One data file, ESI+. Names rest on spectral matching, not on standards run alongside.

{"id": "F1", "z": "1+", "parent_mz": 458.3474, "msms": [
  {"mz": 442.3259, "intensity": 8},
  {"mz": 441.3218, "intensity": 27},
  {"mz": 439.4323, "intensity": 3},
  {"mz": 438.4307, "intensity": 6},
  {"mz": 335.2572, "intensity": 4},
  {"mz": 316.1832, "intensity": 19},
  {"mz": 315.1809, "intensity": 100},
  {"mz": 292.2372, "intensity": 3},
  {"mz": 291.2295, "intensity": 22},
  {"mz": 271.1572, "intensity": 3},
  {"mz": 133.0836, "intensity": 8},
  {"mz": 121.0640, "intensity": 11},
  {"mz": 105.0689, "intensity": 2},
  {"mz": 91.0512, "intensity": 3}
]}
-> Ion C25H48NO6+, likely [M+NH4]+ of C25H44O6; structure open. Retention time: 25.9 min.
Peak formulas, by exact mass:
  121.0640 C8H9O+
  315.1809 C16H27O6+
  441.3218 C25H45O6+ loss of NH3
Structure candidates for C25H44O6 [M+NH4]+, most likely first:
  CCCCCCC(C)(C)c1ccc(OCCOCCOCCOCCOCCO)cc1 26%
  CCCCCCCCCc1ccc(OCCOCCOCCOCCOCCO)cc1 11%
  CCCCCC(C)(CC)c1ccc(OCCOCCOCCOCCOCCO)cc1 4%
  none of these 59%

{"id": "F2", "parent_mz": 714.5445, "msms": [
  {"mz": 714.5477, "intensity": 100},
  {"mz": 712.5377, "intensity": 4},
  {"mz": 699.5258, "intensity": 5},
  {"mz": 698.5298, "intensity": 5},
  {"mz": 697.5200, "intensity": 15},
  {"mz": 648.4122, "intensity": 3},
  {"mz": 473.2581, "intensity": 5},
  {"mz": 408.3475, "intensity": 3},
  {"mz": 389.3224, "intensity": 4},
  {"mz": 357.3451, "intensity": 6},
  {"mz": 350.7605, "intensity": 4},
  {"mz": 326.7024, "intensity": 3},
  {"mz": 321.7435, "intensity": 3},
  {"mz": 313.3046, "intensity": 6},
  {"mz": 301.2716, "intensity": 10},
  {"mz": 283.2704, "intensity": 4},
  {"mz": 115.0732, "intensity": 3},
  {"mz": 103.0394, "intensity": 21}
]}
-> Not annotated. Retention time: 32.3 min.

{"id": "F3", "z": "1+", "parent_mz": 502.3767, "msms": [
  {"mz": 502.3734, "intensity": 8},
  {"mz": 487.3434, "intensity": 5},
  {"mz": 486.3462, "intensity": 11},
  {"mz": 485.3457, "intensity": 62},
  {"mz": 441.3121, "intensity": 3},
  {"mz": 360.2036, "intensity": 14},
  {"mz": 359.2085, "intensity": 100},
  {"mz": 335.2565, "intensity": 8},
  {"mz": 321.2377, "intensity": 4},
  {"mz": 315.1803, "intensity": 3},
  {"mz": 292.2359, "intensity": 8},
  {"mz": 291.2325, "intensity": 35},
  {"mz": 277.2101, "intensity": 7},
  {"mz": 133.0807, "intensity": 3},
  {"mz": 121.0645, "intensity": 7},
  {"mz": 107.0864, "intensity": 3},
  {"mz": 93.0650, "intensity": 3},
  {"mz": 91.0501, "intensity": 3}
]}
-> Ion C27H52NO7+, likely [M+NH4]+ of C27H48O7; structure open. Retention time: 25.5 min.
Peak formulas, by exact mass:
  121.0645 C8H9O+
  359.2085 C18H31O7+
  360.2036 C17H30NO7+
  485.3457 C27H49O7+ loss of NH3
  502.3734 C27H52NO7+ (precursor)
Structure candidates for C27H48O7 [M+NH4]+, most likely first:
  CCCCCCC(C)(C)c1ccc(OCCOCCOCCOCCOCCOCCO)cc1 16%
  CCCCCCCCCc1ccc(OCCOCCOCCOCCOCCOCCO)cc1 4%
  none of these 80%

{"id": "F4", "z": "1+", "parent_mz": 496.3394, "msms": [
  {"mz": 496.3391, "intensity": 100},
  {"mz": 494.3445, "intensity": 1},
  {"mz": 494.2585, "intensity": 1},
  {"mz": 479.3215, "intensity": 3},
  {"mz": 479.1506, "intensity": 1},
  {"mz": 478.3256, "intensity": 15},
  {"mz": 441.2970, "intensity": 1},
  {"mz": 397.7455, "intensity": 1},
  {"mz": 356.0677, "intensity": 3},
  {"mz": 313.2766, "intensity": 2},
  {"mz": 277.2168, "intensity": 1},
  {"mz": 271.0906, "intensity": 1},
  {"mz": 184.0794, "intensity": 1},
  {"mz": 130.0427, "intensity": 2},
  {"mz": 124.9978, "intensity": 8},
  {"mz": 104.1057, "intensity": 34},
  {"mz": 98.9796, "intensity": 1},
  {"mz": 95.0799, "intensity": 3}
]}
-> The ion is C24H51NO7P+. Class: Glycerophospholipids. Retention time: 22.3 min.
Peak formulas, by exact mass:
  104.1057 C5H14NO+
  124.9978 C2H6O4P+
  478.3256 C24H49NO6P+ loss of H2O
  496.3391 C24H51NO7P+ (precursor)

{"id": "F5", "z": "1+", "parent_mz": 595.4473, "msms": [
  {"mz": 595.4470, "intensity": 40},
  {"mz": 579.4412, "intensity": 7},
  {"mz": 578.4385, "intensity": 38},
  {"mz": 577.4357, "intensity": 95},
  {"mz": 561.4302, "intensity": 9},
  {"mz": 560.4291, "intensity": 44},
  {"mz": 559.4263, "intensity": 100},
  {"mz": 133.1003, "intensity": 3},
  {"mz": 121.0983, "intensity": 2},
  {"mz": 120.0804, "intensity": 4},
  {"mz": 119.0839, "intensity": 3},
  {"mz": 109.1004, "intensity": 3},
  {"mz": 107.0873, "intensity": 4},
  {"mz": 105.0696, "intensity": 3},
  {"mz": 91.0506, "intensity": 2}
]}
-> Ion C37H59N2O4+, likely [M+H]+ of C37H58N2O4; structure open. Class: Steroids and steroid derivatives. Retention time: 21.1 min.
Peak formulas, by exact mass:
  559.4263 C37H55N2O2+ loss of 2 H2O
  577.4357 C37H57N2O3+ loss of H2O
  595.4470 C37H59N2O4+ (precursor)
Structure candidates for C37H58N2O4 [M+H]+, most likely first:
  CC(CCC(=O)NCCCCCNC(=O)Cc1ccccc1)C1CCC2C3CCC4CC(O)CCC4(C)C3CC(O)C12C (in silico) 14%
  none of these 86%

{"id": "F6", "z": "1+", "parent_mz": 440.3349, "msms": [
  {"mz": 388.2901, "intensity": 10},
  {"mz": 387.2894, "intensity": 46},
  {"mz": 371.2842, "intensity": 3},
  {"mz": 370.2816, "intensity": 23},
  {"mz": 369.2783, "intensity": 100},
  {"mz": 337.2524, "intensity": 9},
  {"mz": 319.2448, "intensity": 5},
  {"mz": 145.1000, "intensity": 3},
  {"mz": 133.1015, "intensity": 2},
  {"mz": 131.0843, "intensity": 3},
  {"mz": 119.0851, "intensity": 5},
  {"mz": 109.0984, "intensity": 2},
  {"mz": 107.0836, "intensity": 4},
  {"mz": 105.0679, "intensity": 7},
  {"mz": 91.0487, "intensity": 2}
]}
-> The ion is C25H46NO5+. Class: Steroids and steroid derivatives. Retention time: 20.4 min.
Peak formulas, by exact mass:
  105.0679 C8H9+
  107.0836 C8H11+
  119.0851 C9H11+
  319.2448 C17H35O5+
  337.2524 C24H33O+
  369.2783 C25H37O2+ loss of H9NO3
  387.2894 C25H39O3+ loss of 2 H2O + NH3

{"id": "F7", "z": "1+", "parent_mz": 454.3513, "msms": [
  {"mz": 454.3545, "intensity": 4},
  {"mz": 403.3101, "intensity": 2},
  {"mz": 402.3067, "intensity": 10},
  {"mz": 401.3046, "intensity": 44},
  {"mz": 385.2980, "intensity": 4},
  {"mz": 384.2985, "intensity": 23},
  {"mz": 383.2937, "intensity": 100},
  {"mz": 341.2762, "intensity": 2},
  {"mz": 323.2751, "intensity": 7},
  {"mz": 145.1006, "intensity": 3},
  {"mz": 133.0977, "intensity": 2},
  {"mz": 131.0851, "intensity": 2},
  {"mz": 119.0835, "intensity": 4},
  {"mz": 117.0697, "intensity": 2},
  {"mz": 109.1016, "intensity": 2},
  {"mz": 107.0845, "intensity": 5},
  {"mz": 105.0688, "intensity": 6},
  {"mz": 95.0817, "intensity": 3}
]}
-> The ion is C26H48NO5+. Class: Steroids and steroid derivatives. Retention time: 21.8 min.
Peak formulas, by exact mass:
  105.0688 C8H9+
  107.0845 C8H11+
  119.0835 C9H11+
  323.2751 C24H35+
  383.2937 C26H39O2+ loss of H9NO3
  401.3046 C26H41O3+ loss of 2 H2O + NH3
  454.3545 C26H48NO5+ (precursor)

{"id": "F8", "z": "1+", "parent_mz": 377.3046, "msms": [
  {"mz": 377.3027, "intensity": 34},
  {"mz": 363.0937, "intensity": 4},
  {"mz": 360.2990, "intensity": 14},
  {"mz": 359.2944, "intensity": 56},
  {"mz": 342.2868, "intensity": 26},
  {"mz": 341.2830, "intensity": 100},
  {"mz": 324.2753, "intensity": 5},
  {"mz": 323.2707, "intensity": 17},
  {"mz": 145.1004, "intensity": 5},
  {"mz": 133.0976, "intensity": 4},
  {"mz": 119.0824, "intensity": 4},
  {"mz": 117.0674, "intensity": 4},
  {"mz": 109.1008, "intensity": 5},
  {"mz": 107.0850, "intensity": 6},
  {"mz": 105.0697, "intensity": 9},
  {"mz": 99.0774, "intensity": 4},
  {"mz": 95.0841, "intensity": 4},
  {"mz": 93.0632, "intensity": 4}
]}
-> The ion is C24H41O3+. Retention time: 19.7 min.
Peak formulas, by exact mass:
  95.0841 C7H11+
  105.0697 C8H9+
  107.0850 C8H11+
  109.1008 C8H13+
  145.1004 C11H13+
  323.2707 C24H35+ loss of 3 H2O
  341.2830 C24H37O+ loss of 2 H2O
  359.2944 C24H39O2+ loss of H2O
  377.3027 C24H41O3+ (precursor)

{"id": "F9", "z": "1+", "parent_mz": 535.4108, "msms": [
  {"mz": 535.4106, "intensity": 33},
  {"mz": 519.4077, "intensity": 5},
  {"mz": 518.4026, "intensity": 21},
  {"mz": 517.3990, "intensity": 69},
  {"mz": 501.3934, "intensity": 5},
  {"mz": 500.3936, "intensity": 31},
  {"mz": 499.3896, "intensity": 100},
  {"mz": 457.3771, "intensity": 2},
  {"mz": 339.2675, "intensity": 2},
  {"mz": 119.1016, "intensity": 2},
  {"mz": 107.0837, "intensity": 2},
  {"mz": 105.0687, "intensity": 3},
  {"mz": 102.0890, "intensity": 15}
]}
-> Ion C31H55N2O5+, likely [M+H]+ of C31H54N2O5; structure open. Class: Steroids and steroid derivatives. Retention time: 18.0 min.
Peak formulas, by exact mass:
  499.3896 C31H51N2O3+ loss of 2 H2O
  517.3990 C31H53N2O4+ loss of H2O
  535.4106 C31H55N2O5+ (precursor)
Structure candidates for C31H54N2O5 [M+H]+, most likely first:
  CC(=O)N(O)CCCCCNC(=O)CCC(C)C1CCC2C3C(O)CC4CC(O)CCC4(C)C3CCC12C (in silico) 6%
  CC(=O)N(O)CCCCCNC(=O)CCC(C)C1CCC2C3CCC4CC(O)CCC4(C)C3CC(O)C12C (in silico) 5%
  none of these 89%

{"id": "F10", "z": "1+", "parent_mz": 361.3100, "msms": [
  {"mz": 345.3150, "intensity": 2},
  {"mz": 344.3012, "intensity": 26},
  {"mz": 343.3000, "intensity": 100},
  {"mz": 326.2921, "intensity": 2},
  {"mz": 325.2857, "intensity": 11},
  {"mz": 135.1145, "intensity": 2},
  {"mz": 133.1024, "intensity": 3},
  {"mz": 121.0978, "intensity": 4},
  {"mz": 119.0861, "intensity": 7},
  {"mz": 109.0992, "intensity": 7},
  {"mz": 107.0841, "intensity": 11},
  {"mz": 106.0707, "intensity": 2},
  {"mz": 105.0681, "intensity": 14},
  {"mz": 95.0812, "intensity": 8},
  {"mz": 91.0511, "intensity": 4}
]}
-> Best ion formula, uncertain: C24H41O2+. Retention time: 21.1 min.
Peak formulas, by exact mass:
  105.0681 C8H9+
  107.0841 C8H11+
  109.0992 C8H13+
  119.0861 C9H11+
  325.2857 C24H37+ loss of 2 H2O
  343.3000 C24H39O+ loss of H2O

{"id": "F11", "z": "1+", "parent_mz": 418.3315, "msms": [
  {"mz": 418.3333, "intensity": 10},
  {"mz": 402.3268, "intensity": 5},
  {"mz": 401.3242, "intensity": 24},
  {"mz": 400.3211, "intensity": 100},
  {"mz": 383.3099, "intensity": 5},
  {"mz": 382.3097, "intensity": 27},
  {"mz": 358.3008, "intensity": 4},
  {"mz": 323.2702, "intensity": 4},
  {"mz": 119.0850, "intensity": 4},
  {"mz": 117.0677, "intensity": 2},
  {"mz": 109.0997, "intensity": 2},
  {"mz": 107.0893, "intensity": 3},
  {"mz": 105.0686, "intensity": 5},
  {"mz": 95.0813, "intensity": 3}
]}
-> Ion C26H44NO3+, likely [M+H]+ of C26H43NO3; structure open. Retention time: 18.1 min.
Peak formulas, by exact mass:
  105.0686 C8H9+
  119.0850 C9H11+
  323.2702 C24H35+ loss of C2H9NO3
  382.3097 C26H40NO+ loss of 2 H2O
  400.3211 C26H42NO2+ loss of H2O
  418.3333 C26H44NO3+ (precursor)

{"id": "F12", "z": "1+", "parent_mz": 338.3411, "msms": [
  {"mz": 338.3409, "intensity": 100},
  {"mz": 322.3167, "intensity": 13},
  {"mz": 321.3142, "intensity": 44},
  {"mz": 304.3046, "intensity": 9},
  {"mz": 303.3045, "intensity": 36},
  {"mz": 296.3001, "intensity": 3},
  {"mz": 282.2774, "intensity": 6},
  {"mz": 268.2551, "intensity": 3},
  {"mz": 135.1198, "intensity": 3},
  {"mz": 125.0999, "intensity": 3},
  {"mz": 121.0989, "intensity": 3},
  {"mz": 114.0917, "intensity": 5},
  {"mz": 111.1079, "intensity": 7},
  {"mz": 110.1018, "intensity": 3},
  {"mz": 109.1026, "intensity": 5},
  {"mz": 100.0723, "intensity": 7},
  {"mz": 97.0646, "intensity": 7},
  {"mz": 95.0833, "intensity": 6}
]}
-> Ion C22H44NO+, likely [M+H]+ of C22H43NO; structure open. Class: Fatty Acyls. Retention time: 34.2 min.
Peak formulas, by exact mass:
  97.0646 C6H9O+
  114.0917 C6H12NO+
  121.0989 C9H13+
  282.2774 C18H36NO+ loss of C4H8
  303.3045 C22H39+ loss of H2O + NH3
  321.3142 C22H41O+ loss of NH3
  338.3409 C22H44NO+ (precursor)

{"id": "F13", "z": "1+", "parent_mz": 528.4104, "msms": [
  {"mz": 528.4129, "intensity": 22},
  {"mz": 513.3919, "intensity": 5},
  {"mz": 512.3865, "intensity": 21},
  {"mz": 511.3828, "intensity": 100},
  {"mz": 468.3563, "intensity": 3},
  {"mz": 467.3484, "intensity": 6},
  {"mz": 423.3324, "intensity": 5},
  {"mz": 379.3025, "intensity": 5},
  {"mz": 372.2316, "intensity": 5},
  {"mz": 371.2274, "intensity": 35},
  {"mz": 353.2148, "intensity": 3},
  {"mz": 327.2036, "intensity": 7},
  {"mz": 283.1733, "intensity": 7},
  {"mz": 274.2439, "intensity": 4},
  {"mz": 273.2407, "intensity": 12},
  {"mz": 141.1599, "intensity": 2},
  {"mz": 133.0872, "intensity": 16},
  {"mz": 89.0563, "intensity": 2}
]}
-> Ion C26H58NO9+, likely [M+NH4]+ of C26H54O9; structure open. Class: Organooxygen compounds. Retention time: 23.5 min.
Peak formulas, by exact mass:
  273.2407 C16H33O3+
  283.1733 C12H27O7+
  371.2274 C16H35O9+
  379.3025 C20H43O6+
  511.3828 C26H55O9+ loss of NH3
  528.4129 C26H58NO9+ (precursor)
Structure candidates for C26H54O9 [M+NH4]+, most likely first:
  CCCCCCCCCCOCCOCCOCCOCCOCCOCCOCCOCCO 48%
  CC(C)CCCCCCCOCCOCCOCCOCCOCCOCCOCCOCCO 5%
  CCCCCC(CCC)COCCOCCOCCOCCOCCOCCOCCOCCO 4%
  none of these 43%

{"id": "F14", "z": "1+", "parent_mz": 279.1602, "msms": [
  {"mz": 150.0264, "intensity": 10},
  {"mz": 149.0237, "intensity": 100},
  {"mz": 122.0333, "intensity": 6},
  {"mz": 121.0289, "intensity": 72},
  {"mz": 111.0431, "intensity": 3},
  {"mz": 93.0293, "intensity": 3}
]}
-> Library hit: Dibutyl phthalate; C16H22O4; [M+H]+; CCCCOC(=O)c1ccccc1C(=O)OCCCC. Alternative with the same formula: Diisobutyl phthalate (CC(C)COC(=O)c1ccccc1C(=O)OCC(C)C). (Benzene and substituted derivatives). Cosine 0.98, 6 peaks. Retention time: 25.0 min.
Peak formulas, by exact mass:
  111.0431 C6H7O2+
  121.0289 C7H5O2+
  149.0237 C8H5O3+

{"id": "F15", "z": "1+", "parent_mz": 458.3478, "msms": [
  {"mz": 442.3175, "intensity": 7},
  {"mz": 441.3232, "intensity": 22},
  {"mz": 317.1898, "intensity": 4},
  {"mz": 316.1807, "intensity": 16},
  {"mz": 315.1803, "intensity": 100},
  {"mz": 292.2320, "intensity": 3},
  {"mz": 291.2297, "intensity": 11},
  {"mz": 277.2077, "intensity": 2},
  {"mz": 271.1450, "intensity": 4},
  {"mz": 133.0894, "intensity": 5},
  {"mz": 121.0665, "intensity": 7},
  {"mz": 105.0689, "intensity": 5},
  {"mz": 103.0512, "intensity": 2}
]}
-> Ion C25H48NO6+, likely [M+NH4]+ of C25H44O6; structure open. Retention time: 25.7 min.
Peak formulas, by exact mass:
  105.0689 C8H9+
  315.1803 C16H27O6+
  441.3232 C25H45O6+ loss of NH3
  442.3175 C24H44NO6+ loss of CH4
Structure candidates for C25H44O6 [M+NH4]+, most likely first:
  CCCCCCC(C)(C)c1ccc(OCCOCCOCCOCCOCCO)cc1 26%
  CCCCCCCCCc1ccc(OCCOCCOCCOCCOCCO)cc1 11%
  CCCCCC(C)(CC)c1ccc(OCCOCCOCCOCCOCCO)cc1 4%
  none of these 59%

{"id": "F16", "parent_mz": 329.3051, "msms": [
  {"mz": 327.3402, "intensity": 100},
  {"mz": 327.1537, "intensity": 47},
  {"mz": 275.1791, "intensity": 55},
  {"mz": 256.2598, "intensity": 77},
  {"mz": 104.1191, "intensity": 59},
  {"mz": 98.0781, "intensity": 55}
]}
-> No annotation. Retention time: 33.1 min.

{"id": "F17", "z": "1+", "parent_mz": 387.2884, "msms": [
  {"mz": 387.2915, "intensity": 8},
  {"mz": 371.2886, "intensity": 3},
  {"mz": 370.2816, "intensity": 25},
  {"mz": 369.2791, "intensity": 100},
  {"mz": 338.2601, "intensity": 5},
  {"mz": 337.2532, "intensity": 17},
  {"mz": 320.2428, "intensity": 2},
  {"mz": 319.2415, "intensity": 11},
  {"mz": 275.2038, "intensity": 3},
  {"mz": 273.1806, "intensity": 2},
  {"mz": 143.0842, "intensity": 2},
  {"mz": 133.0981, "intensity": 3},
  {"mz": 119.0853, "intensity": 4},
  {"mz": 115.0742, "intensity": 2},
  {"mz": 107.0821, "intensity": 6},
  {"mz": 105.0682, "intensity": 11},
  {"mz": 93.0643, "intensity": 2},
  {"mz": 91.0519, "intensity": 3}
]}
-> The ion is C25H39O3+. Class: Steroids and steroid derivatives. Possibly formed in the source. Retention time: 20.4 min.
Peak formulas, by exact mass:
  105.0682 C8H9+
  119.0853 C9H11+
  319.2415 C24H31+ loss of CH8O3
  337.2532 C24H33O+ loss of CH6O2
  369.2791 C25H37O2+ loss of H2O
  387.2915 C25H39O3+ (precursor)

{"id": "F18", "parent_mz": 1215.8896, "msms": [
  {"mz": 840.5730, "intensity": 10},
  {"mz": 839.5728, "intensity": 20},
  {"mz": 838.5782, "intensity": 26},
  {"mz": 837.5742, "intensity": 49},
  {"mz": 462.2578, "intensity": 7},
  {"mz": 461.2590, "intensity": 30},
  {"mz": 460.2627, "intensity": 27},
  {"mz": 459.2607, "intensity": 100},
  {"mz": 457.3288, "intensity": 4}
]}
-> Not annotated. Retention time: 21.8 min.

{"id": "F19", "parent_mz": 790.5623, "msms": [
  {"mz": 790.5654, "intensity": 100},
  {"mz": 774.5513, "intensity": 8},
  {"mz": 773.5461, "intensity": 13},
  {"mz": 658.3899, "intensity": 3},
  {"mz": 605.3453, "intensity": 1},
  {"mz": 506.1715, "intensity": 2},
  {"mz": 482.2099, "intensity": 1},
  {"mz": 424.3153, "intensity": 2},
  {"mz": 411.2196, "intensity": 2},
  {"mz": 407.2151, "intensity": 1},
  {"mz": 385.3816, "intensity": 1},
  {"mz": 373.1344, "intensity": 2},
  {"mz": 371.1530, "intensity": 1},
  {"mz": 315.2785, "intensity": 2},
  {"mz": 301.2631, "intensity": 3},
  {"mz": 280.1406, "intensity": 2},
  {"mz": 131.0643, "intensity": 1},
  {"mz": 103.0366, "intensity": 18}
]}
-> Unknown. Retention time: 26.4 min.

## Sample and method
Sample origin: Bacillus tequilensis
Mass spectrometer: micrOTOF-Q II
Preparation in this study: Cultivation in A1 liquid medium, ethyl acetate extraction, LC-MS on micrOTOF-Q II.
Sample: method: micrOTOF-Q II; extract: ethyl acetate; strain: BRB-191; material: bacterial culture extract; medium: A1 liquid medium
Title: Marine Bacteria from Sao / Brazil
